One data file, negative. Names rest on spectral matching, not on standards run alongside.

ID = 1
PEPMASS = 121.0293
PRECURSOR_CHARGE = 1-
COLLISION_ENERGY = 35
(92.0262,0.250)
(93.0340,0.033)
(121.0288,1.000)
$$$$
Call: Likely formula C7H6O2 ([M-H]-, ion C7H5O2-). Class: Organooxygen compounds. Confidence 1.00. Retention 5.7 min.
Chance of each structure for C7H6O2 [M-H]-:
  4-hydroxybenzaldehyde, O=Cc1ccc(O)cc1 (49%)
  3-Hydroxybenzaldehyde, O=Cc1cccc(O)c1 (15%)
  5-(hydroxymethylidene)cyclopenta-1,3-diene-1-carbaldehyde, O=CC1=CC=CC1=CO (3%)
  something else (33%)
Annotated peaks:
  92.0262: C6H4O-•
  93.0340: C6H5O-
  121.0288: C7H5O2- precursor

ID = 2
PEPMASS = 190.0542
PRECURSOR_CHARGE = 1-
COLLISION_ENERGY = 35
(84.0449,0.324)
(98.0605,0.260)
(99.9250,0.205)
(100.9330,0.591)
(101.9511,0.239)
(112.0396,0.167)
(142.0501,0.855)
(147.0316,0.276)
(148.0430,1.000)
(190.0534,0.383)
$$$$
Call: The ion is C7H12NO3S-. Class: Carboxylic acids and derivatives. Confidence 1.00. Retention 6.0 min.
Annotated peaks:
  84.0449: C4H6NO-
  98.0605: C5H8NO-
  112.0396: C5H6NO2-
  142.0501: C6H8NO3-
  148.0430: C5H10NO2S-
  190.0534: C7H12NO3S- precursor

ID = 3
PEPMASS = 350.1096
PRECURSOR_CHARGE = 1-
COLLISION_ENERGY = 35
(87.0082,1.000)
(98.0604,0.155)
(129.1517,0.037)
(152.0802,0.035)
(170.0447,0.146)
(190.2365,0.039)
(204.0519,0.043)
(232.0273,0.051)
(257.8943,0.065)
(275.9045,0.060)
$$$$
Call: Likely formula C13H21NO10 ([M-H]-, ion C13H20NO10-). Class: Organooxygen compounds. Confidence 0.93. Retention 5.8 min.
Chance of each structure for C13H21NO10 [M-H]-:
  N-Acetyl-9-O-acetylneuraminic acid, CC(=O)NC1C(O)CC(O)(C(=O)O)OC1C(O)C(O)COC(C)=O (49%)
  7-O-Acetyl-N-acetylneuraminic acid, CC(=O)NC1C(O)CC(O)(C(=O)O)OC1C(OC(C)=O)C(O)CO (11%)
  CC(=O)NC1C(OC(C)=O)CC(O)(C(=O)O)OC1C(O)C(O)CO (6%)
  CC(=O)NC1C(O)CC(O)(C(=O)O)OC1C(O)C(CO)OC(C)=O (4%)
  something else (30%)
Annotated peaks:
  87.0082: C3H3O3-
  98.0604: C5H8NO-
  170.0447: C7H8NO4-

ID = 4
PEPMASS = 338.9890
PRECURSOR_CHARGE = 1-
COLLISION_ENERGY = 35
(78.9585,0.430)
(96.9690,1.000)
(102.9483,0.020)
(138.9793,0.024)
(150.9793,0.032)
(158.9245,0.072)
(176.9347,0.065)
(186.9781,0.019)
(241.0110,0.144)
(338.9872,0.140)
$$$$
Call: Likely formula C6H14O12P2 ([M-H]-, ion C6H13O12P2-). Class: Organooxygen compounds. Confidence 0.99. Retention 5.7 min.
Chance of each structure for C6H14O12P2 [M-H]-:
  Fosfructose, O=P(O)(O)OCC1OC(O)(COP(=O)(O)O)C(O)C1O (30%)
  1,6-di-O-phosphono-fructose, O=C(COP(=O)(O)O)C(O)C(O)C(O)COP(=O)(O)O (14%)
  Fructose 2,6-bisphosphate, O=P(O)(O)OCC1OC(CO)(OP(=O)(O)O)C(O)C1O (13%)
  something else (43%)
Annotated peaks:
  78.9585: O3P-
  96.9690: H2O4P-
  241.0110: C6H10O8P-
  338.9872: C6H13O12P2- precursor

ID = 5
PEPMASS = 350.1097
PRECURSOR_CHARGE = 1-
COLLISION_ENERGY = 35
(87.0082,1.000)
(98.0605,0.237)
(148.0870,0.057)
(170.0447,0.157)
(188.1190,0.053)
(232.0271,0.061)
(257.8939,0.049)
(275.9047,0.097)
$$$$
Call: Likely formula C13H21NO10 ([M-H]-, ion C13H20NO10-). Class: Organooxygen compounds. Confidence 0.94. Retention 5.9 min.
Chance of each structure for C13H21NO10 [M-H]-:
  N-Acetyl-9-O-acetylneuraminic acid, CC(=O)NC1C(O)CC(O)(C(=O)O)OC1C(O)C(O)COC(C)=O (49%)
  7-O-Acetyl-N-acetylneuraminic acid, CC(=O)NC1C(O)CC(O)(C(=O)O)OC1C(OC(C)=O)C(O)CO (11%)
  CC(=O)NC1C(OC(C)=O)CC(O)(C(=O)O)OC1C(O)C(O)CO (6%)
  CC(=O)NC1C(O)CC(O)(C(=O)O)OC1C(O)C(CO)OC(C)=O (4%)
  something else (30%)
Annotated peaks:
  87.0082: C3H3O3-
  98.0605: C5H8NO-
  170.0447: C7H8NO4-

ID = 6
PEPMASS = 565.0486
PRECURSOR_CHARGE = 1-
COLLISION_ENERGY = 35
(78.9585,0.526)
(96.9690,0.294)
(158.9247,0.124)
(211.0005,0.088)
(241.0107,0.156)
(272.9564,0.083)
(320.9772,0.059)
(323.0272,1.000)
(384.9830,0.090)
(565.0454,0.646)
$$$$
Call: [M-H]- of Uridine diphosphate glucose (C15H24N2O17P2); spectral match. C1(n2ccc(O)nc2=O)OC(COP(=O)(O)OP(=O)(O)OC2OC(CO)C(O)C(O)C2O)C(O)C1O Isomers are not excluded. (Nucleosides, nucleotides, and analogues > Pyrimidine nucleotides). Retention 5.9 min.
Annotated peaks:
  78.9585: O3P-
  96.9690: H2O4P-
  211.0005: C5H8O7P-
  241.0107: C6H10O8P-
  320.9772: C6H11O11P2-
  384.9830: C9H11N2O11P2-
  565.0454: C15H23N2O17P2- precursor

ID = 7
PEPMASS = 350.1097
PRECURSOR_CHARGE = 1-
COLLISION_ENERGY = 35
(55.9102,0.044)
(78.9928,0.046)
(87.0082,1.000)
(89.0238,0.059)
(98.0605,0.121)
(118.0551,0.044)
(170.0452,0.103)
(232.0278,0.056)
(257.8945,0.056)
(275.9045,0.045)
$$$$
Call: Likely formula C13H21NO10 ([M-H]-, ion C13H20NO10-). Class: Organooxygen compounds. Confidence 0.92. Retention 5.7 min.
Chance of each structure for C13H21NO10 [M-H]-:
  N-Acetyl-9-O-acetylneuraminic acid, CC(=O)NC1C(O)CC(O)(C(=O)O)OC1C(O)C(O)COC(C)=O (49%)
  7-O-Acetyl-N-acetylneuraminic acid, CC(=O)NC1C(O)CC(O)(C(=O)O)OC1C(OC(C)=O)C(O)CO (11%)
  CC(=O)NC1C(OC(C)=O)CC(O)(C(=O)O)OC1C(O)C(O)CO (6%)
  CC(=O)NC1C(O)CC(O)(C(=O)O)OC1C(O)C(CO)OC(C)=O (4%)
  something else (30%)
Annotated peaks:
  87.0082: C3H3O3-
  89.0238: C3H5O3-
  98.0605: C5H8NO-
  170.0452: C7H8NO4-

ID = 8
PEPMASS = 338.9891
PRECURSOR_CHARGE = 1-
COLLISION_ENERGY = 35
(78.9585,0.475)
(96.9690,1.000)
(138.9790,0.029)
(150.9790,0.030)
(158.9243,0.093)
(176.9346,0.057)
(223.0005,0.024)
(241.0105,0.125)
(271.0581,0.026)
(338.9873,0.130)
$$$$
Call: Likely formula C6H14O12P2 ([M-H]-, ion C6H13O12P2-). Class: Organooxygen compounds. Confidence 0.99. Retention 5.8 min.
Chance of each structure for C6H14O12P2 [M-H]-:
  Fosfructose, O=P(O)(O)OCC1OC(O)(COP(=O)(O)O)C(O)C1O (30%)
  1,6-di-O-phosphono-fructose, O=C(COP(=O)(O)O)C(O)C(O)C(O)COP(=O)(O)O (14%)
  Fructose 2,6-bisphosphate, O=P(O)(O)OCC1OC(CO)(OP(=O)(O)O)C(O)C1O (13%)
  something else (43%)
Annotated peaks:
  78.9585: O3P-
  96.9690: H2O4P-
  241.0105: C6H10O8P-
  338.9873: C6H13O12P2- precursor

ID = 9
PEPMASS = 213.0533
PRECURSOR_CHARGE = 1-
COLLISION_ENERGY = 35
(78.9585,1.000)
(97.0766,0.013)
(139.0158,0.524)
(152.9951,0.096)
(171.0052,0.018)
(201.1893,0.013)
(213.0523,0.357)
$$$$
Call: The ion is C6H14O6P-. Confidence 1.00. Retention 5.8 min.
Annotated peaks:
  78.9585: O3P-
  139.0158: C3H8O4P-
  152.9951: C3H6O5P-
  213.0523: C6H14O6P- precursor

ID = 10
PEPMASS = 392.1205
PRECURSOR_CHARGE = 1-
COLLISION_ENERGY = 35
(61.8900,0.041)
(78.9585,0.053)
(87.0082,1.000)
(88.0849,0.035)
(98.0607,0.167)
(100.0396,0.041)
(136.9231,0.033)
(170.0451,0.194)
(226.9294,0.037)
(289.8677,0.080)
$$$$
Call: Likely formula C15H23NO11 ([M-H]-, ion C15H22NO11-). Class: Organooxygen compounds. Confidence 0.90. Retention 6.1 min.
Chance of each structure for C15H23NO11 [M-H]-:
  CC(=O)NC1C(O)CC(O)(C(=O)O)OC1C(O)C(COC(C)=O)OC(C)=O (18%)
  CC(=O)NC1C(O)CC(O)(C(=O)O)OC1C(OC(C)=O)C(O)COC(C)=O (12%)
  CC(=O)NC(C(O)CC(=O)C(=O)O)C(O)C(OC(C)=O)C(O)COC(C)=O (3%)
  something else (67%)
Annotated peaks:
  87.0082: C3H3O3-
  98.0607: C5H8NO-
  100.0396: C4H6NO2-
  170.0451: C7H8NO4-

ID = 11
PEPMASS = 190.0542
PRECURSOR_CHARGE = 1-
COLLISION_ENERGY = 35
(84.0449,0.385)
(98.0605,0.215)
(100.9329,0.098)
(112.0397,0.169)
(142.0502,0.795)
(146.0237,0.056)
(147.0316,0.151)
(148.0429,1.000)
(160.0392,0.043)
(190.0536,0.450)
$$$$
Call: N-acetyl-dl-methionine, C7H13NO3S, [M-H]-, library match (level 2). SMILES CSCCC(N=C(C)O)C(=O)O No standard was run, so an isomer is possible. Belongs to Carboxylic acids and derivatives. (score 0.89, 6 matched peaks). Retention 5.9 min.
Annotated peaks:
  84.0449: C4H6NO-
  98.0605: C5H8NO-
  112.0397: C5H6NO2-
  142.0502: C6H8NO3-
  148.0429: C5H10NO2S-
  190.0536: C7H12NO3S- precursor

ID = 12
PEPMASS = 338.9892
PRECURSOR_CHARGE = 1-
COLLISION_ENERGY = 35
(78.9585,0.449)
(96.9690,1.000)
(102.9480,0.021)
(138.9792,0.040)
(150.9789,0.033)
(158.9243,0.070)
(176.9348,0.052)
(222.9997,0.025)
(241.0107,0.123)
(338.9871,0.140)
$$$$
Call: Likely formula C6H14O12P2 ([M-H]-, ion C6H13O12P2-). Class: Organooxygen compounds. Confidence 0.99. Retention 5.9 min.
Chance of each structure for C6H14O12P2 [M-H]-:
  Fosfructose, O=P(O)(O)OCC1OC(O)(COP(=O)(O)O)C(O)C1O (30%)
  1,6-di-O-phosphono-fructose, O=C(COP(=O)(O)O)C(O)C(O)C(O)COP(=O)(O)O (14%)
  Fructose 2,6-bisphosphate, O=P(O)(O)OCC1OC(CO)(OP(=O)(O)O)C(O)C1O (13%)
  something else (43%)
Annotated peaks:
  78.9585: O3P-
  96.9690: H2O4P-
  138.9792: C2H4O5P-
  241.0107: C6H10O8P-
  338.9871: C6H13O12P2- precursor

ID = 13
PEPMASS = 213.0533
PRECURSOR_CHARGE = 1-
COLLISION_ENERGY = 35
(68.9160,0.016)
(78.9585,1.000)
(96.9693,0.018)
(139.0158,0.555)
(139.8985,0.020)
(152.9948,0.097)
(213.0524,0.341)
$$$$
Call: The ion is C6H14O6P-. Confidence 1.00. Retention 5.8 min.
Annotated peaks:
  78.9585: O3P-
  139.0158: C3H8O4P-
  152.9948: C3H6O5P-
  213.0524: C6H14O6P- precursor

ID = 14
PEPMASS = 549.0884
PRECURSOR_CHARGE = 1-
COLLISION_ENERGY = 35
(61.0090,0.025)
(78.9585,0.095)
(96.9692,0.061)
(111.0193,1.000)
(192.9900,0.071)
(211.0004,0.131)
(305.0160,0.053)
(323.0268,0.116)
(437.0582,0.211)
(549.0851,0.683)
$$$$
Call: The ion is C18H22N4O14P-. Class: Pyrimidine nucleotides. Confidence 0.99. Retention 5.6 min.
Annotated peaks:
  78.9585: O3P-
  96.9692: H2O4P-
  111.0193: C4H3N2O2-
  192.9900: C5H6O6P-
  211.0004: C5H8O7P-
  549.0851: C18H22N4O14P- precursor

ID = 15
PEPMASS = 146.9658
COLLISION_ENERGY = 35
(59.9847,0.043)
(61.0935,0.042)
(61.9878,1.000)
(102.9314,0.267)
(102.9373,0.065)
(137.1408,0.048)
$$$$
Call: No annotation. Retention 5.8 min.

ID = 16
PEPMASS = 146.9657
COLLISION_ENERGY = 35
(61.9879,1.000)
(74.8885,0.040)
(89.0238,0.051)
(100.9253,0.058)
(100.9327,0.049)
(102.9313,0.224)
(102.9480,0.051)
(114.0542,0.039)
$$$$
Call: No annotation. Retention 5.6 min.

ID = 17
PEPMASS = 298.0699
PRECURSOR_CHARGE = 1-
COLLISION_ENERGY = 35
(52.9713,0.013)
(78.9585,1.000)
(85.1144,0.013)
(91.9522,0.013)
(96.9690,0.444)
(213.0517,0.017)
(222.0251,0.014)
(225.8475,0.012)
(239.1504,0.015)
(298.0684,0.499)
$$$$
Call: The ion is C9H17NO8P-. Confidence 1.00. Retention 5.8 min.
Annotated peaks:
  78.9585: O3P-
  96.9690: H2O4P-
  298.0684: C9H17NO8P- precursor

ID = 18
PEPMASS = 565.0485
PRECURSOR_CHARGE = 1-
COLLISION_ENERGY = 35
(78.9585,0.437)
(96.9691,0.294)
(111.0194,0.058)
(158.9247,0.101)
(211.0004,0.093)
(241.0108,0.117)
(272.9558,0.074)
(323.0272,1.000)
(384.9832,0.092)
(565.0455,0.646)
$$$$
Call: [M-H]-, C15H24N2O17P2, n1c(O)ccn(C2OC(COP(=O)(O)OP(=O)(O)OC3OC(CO)C(O)C(O)C3O)C(O)C2O)c1=O, Uridine diphosphate glucose [level 2] Stereochemistry is not determined. (Nucleosides, nucleotides, and analogues > Pyrimidine nucleotides). Retention 5.7 min.
Annotated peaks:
  78.9585: O3P-
  96.9691: H2O4P-
  111.0194: C4H3N2O2-
  211.0004: C5H8O7P-
  241.0108: C6H10O8P-
  384.9832: C9H11N2O11P2-
  565.0455: C15H23N2O17P2- precursor

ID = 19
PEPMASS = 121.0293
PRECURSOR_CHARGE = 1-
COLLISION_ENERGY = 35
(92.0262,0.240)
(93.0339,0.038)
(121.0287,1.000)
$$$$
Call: Likely formula C7H6O2 ([M-H]-, ion C7H5O2-). Class: Organooxygen compounds. Confidence 1.00. Retention 5.8 min.
Chance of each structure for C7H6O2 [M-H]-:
  4-hydroxybenzaldehyde, O=Cc1ccc(O)cc1 (49%)
  3-Hydroxybenzaldehyde, O=Cc1cccc(O)c1 (15%)
  5-(hydroxymethylidene)cyclopenta-1,3-diene-1-carbaldehyde, O=CC1=CC=CC1=CO (3%)
  something else (33%)
Annotated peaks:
  92.0262: C6H4O-•
  93.0339: C6H5O-
  121.0287: C7H5O2- precursor

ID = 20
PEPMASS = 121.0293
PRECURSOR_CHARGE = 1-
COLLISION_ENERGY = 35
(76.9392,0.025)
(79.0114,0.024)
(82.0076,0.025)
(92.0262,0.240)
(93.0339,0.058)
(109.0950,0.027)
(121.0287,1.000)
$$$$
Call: Likely formula C7H6O2 ([M-H]-, ion C7H5O2-). Class: Organooxygen compounds. Confidence 0.99. Retention 5.6 min.
Chance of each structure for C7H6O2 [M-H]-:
  4-hydroxybenzaldehyde, O=Cc1ccc(O)cc1 (49%)
  3-Hydroxybenzaldehyde, O=Cc1cccc(O)c1 (18%)
  2-Hydroxybenzaldehyde, O=Cc1ccccc1O (9%)
  something else (24%)
Annotated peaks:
  92.0262: C6H4O-•
  93.0339: C6H5O-
  121.0287: C7H5O2- precursor

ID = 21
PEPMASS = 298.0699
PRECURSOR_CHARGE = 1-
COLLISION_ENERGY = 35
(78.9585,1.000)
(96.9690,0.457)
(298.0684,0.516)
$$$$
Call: Likely formula C9H18NO8P ([M-H]-, ion C9H17NO8P-). Confidence 0.99. Retention 5.7 min.
Chance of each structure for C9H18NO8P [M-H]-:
  O=C(O)C1CCCN1CC(O)C(O)COP(=O)(O)O (38%)
  Phosphopantothenic acid, CC(C)(COP(=O)(O)O)C(O)C(=O)NCCC(=O)O (22%)
  something else (40%)
Annotated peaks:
  78.9585: O3P-
  96.9690: H2O4P-
  298.0684: C9H17NO8P- precursor

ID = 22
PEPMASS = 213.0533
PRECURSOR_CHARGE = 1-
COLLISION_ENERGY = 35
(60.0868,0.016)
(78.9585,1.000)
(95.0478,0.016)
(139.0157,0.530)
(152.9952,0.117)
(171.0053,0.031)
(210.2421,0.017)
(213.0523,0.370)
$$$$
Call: The ion is C6H14O6P-. Confidence 1.00. Retention 5.6 min.
Annotated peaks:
  78.9585: O3P-
  139.0157: C3H8O4P-
  152.9952: C3H6O5P-
  213.0523: C6H14O6P- precursor

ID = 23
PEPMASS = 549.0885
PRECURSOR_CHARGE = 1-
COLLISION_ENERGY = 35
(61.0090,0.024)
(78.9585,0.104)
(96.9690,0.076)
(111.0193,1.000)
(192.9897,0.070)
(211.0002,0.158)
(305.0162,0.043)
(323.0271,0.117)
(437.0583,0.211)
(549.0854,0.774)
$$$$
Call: The ion is C18H22N4O14P-. Class: Pyrimidine nucleotides. Confidence 0.99. Retention 5.7 min.
Annotated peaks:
  78.9585: O3P-
  96.9690: H2O4P-
  111.0193: C4H3N2O2-
  192.9897: C5H6O6P-
  211.0002: C5H8O7P-
  323.0271: C9H12N2O9P-
  549.0854: C18H22N4O14P- precursor

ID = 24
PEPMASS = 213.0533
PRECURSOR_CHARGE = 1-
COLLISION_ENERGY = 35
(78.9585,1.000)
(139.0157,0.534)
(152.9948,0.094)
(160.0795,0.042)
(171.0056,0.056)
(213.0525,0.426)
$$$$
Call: The ion is C6H14O6P-. Confidence 1.00. Retention 5.9 min.
Annotated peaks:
  78.9585: O3P-
  139.0157: C3H8O4P-
  152.9948: C3H6O5P-
  171.0056: C3H8O6P-
  213.0525: C6H14O6P- precursor

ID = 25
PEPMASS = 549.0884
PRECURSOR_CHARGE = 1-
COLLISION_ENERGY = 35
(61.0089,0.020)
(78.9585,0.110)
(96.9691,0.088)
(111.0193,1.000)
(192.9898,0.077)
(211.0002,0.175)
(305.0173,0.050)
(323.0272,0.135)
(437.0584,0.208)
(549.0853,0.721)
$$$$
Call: The ion is C18H22N4O14P-. Class: Pyrimidine nucleotides. Confidence 0.99. Retention 5.9 min.
Annotated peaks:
  78.9585: O3P-
  96.9691: H2O4P-
  111.0193: C4H3N2O2-
  192.9898: C5H6O6P-
  211.0002: C5H8O7P-
  305.0173: C9H10N2O8P-
  323.0272: C9H12N2O9P-
  549.0853: C18H22N4O14P- precursor

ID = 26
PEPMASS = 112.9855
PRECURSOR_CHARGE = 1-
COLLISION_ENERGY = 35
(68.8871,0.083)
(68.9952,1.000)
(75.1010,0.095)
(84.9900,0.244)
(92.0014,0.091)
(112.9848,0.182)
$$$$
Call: Likely formula C2HF3O2 ([M-H]-, ion C2F3O2-). Class: Carboxylic acids and derivatives. Confidence 0.98. Retention 5.8 min.
Chance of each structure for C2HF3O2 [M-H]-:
  Trifluoroacetic acid, O=C(O)C(F)(F)F (41%)
  2,2-difluoro-2-hydroxyacetyl fluoride, O=C(F)C(O)(F)F (20%)
  something else (39%)
Annotated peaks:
  68.9952: CF3-
  84.9900: CF3O-
  112.9848: C2F3O2- precursor

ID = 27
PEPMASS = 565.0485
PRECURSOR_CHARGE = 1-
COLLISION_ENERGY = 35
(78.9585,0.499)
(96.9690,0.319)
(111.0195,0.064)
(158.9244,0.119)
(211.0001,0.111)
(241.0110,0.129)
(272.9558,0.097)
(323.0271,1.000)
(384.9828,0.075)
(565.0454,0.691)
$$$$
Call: [M-H]-, C15H24N2O17P2, OC1C(OP(=O)(O)OP(=O)(O)OCC2OC(n3ccc(O)nc3=O)C(O)C2O)OC(CO)C(O)C1O, Uridine diphosphate glucose [level 2] Regioisomers cannot be ruled out by MS2. Class: Nucleosides, nucleotides, and analogues > Pyrimidine nucleotides. Retention 6.0 min.
Annotated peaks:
  78.9585: O3P-
  96.9690: H2O4P-
  111.0195: C4H3N2O2-
  211.0001: C5H8O7P-
  241.0110: C6H10O8P-
  384.9828: C9H11N2O11P2-
  565.0454: C15H23N2O17P2- precursor

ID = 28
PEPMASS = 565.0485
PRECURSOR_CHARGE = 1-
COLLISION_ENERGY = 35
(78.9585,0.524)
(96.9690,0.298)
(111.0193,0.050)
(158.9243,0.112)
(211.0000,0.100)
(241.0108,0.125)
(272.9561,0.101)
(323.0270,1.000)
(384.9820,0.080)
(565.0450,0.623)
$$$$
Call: C15H24N2O17P2, seen as [M-H]-. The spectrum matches Uridine diphosphate glucose, c1cn(C2OC(COP(=O)(O)OP(=O)(O)OC3OC(CO)C(O)C(O)C3O)C(O)C2O)c(=O)nc1O (MSI level 2). Regioisomers cannot be ruled out by MS2. Compound class: Nucleosides, nucleotides, and analogues / Pyrimidine nucleotides. Retention 5.8 min.
Annotated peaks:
  78.9585: O3P-
  96.9690: H2O4P-
  111.0193: C4H3N2O2-
  211.0000: C5H8O7P-
  241.0108: C6H10O8P-
  384.9820: C9H11N2O11P2-
  565.0450: C15H23N2O17P2- precursor

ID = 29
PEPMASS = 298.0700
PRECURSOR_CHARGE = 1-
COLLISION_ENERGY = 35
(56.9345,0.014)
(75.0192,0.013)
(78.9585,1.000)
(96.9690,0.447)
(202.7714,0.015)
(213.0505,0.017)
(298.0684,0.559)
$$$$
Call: The ion is C9H17NO8P-. Confidence 1.00. Retention 5.9 min.
Annotated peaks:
  78.9585: O3P-
  96.9690: H2O4P-
  298.0684: C9H17NO8P- precursor

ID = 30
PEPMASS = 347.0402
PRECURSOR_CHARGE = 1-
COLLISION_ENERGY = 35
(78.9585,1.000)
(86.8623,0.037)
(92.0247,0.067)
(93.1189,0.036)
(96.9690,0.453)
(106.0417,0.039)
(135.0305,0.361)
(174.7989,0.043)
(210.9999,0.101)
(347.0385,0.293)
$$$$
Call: C10H13N4O8P, seen as [M-H]-. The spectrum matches Inosine-5'-monophosphate, O=c1[nH]cnc2c1ncn2C1OC(COP(=O)(O)O)C(O)C1O (MSI level 2). No standard was run, so an isomer is possible. Compound class: Purine nucleotides. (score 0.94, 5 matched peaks). Retention 5.8 min.
Annotated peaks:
  78.9585: O3P- metaphosphate
  92.0247: C4H2N3-
  96.9690: H2O4P- dihydrogen phosphate
  135.0305: C5H3N4O-
  210.9999: C5H8O7P-
  347.0385: C10H12N4O8P- precursor

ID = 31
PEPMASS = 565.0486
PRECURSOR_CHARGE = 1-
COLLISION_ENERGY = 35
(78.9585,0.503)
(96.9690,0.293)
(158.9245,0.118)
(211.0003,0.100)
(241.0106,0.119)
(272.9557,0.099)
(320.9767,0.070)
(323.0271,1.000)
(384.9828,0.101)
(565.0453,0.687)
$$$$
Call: Level 2: Uridine diphosphate glucose | C15H24N2O17P2 | [M-H]- | O=c1nc(O)ccn1C1OC(COP(=O)(O)OP(=O)(O)OC2OC(CO)C(O)C(O)C2O)C(O)C1O Regioisomers cannot be ruled out by MS2. Belongs to Nucleosides, nucleotides, and analogues > Pyrimidine nucleotides. Retention 5.9 min.
Annotated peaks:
  78.9585: O3P-
  96.9690: H2O4P-
  211.0003: C5H8O7P-
  241.0106: C6H10O8P-
  320.9767: C6H11O11P2-
  384.9828: C9H11N2O11P2-
  565.0453: C15H23N2O17P2- precursor

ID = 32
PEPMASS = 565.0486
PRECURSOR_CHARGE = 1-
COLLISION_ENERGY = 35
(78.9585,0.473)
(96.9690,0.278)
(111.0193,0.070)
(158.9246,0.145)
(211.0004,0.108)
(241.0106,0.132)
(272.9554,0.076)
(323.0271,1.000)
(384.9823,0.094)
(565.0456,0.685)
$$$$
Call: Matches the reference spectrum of Uridine diphosphate glucose. Formula C15H24N2O17P2, ion [M-H]-, structure OC1C(O)C(COP(=O)(O)OP(=O)(O)OC2OC(CO)C(O)C(O)C2O)OC1n1ccc(O)nc1=O. A positional isomer or stereoisomer could give the same spectrum. (Pyrimidine nucleotides). Retention 5.6 min.
Annotated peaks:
  78.9585: O3P-
  96.9690: H2O4P-
  111.0193: C4H3N2O2-
  211.0004: C5H8O7P-
  241.0106: C6H10O8P-
  272.9554: C5H7O9P2-
  384.9823: C9H11N2O11P2-
  565.0456: C15H23N2O17P2- precursor

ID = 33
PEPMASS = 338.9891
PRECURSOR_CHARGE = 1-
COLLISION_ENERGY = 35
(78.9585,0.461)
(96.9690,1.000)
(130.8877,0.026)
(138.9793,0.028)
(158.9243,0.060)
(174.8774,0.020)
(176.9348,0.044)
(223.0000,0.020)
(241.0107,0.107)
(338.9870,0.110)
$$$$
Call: Likely formula C6H14O12P2 ([M-H]-, ion C6H13O12P2-). Class: Organooxygen compounds. Confidence 0.99. Retention 6.0 min.
Chance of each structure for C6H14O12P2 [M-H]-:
  Fosfructose, O=P(O)(O)OCC1OC(O)(COP(=O)(O)O)C(O)C1O (30%)
  1,6-di-O-phosphono-fructose, O=C(COP(=O)(O)O)C(O)C(O)C(O)COP(=O)(O)O (14%)
  Fructose 2,6-bisphosphate, O=P(O)(O)OCC1OC(CO)(OP(=O)(O)O)C(O)C1O (13%)
  something else (43%)
Annotated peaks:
  78.9585: O3P-
  96.9690: H2O4P-
  241.0107: C6H10O8P-
  338.9870: C6H13O12P2- precursor

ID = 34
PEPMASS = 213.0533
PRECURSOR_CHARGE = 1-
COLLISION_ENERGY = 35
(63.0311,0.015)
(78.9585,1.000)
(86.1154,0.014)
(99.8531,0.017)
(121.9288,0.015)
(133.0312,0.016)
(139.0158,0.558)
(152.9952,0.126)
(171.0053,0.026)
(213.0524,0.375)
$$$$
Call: The ion is C6H14O6P-. Confidence 1.00. Retention 5.7 min.
Annotated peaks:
  78.9585: O3P-
  139.0158: C3H8O4P-
  152.9952: C3H6O5P-
  213.0524: C6H14O6P- precursor

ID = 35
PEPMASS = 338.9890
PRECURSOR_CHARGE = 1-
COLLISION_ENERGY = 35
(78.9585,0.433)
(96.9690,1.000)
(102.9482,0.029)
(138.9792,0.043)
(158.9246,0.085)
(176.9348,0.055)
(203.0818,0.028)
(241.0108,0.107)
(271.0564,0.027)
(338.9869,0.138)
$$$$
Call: Likely formula C6H14O12P2 ([M-H]-, ion C6H13O12P2-). Class: Organooxygen compounds. Confidence 0.99. Retention 5.6 min.
Chance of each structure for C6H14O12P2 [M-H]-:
  Fosfructose, O=P(O)(O)OCC1OC(O)(COP(=O)(O)O)C(O)C1O (30%)
  1,6-di-O-phosphono-fructose, O=C(COP(=O)(O)O)C(O)C(O)C(O)COP(=O)(O)O (14%)
  Fructose 2,6-bisphosphate, O=P(O)(O)OCC1OC(CO)(OP(=O)(O)O)C(O)C1O (13%)
  something else (43%)
Annotated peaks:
  78.9585: O3P-
  96.9690: H2O4P-
  138.9792: C2H4O5P-
  241.0108: C6H10O8P-
  338.9869: C6H13O12P2- precursor

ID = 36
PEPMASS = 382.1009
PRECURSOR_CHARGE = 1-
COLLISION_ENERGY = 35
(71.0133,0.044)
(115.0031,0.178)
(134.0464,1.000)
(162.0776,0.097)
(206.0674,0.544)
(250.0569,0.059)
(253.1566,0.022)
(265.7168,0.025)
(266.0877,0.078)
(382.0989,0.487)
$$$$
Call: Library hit: S-N6-succinyladenosine; C14H17N5O8; [M-H]-; O=C(O)CC(Nc1ncnc2c1ncn2C1OC(CO)C(O)C1O)C(=O)O. Class: Nucleosides, nucleotides, and analogues > Purine nucleosides. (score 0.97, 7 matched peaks). Retention 5.6 min.
Annotated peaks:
  71.0133: C3H3O2-
  115.0031: C4H3O4-
  134.0464: C5H4N5- deprotonated adenine
  162.0776: C7H8N5-
  206.0674: C8H8N5O2-
  250.0569: C9H8N5O4-
  382.0989: C14H16N5O8- precursor

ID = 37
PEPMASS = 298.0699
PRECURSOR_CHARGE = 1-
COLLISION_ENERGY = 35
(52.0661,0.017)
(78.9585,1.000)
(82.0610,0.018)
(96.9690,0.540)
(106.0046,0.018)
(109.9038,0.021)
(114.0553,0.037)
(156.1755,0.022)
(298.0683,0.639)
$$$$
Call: The ion is C9H17NO8P-. Class: Carboxylic acids and derivatives. Confidence 1.00. Retention 5.6 min.
Annotated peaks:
  78.9585: O3P-
  96.9690: H2O4P-
  298.0683: C9H17NO8P- precursor

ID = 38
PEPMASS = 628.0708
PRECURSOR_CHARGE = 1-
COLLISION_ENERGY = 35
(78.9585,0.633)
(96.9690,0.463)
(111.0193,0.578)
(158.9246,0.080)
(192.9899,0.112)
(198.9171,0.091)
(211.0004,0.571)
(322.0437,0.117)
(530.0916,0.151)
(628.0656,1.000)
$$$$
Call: The ion is C18H24N5O16P2-. Class: Pyrimidine nucleotides. Confidence 1.00. Retention 5.8 min.
Annotated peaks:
  78.9585: O3P-
  96.9690: H2O4P-
  111.0193: C4H3N2O2-
  192.9899: C5H6O6P-
  211.0004: C5H8O7P-
  530.0916: C18H21N5O12P-
  628.0656: C18H24N5O16P2- precursor

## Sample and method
Sample origin: Homo sapiens
Mass spectrometer: Thermo Fusion Tribrid Orbitrap
Clinical group: ulcerative colitis
Material: colon biopsy
Treatment: before FMT-AID
Run details: factor: Pre-FMT; sample source: Biopsy; chromatography: Reversed phase; ACQUITY UPLC CSH C18 (100 x 1 mm, 1.7 um)
Project: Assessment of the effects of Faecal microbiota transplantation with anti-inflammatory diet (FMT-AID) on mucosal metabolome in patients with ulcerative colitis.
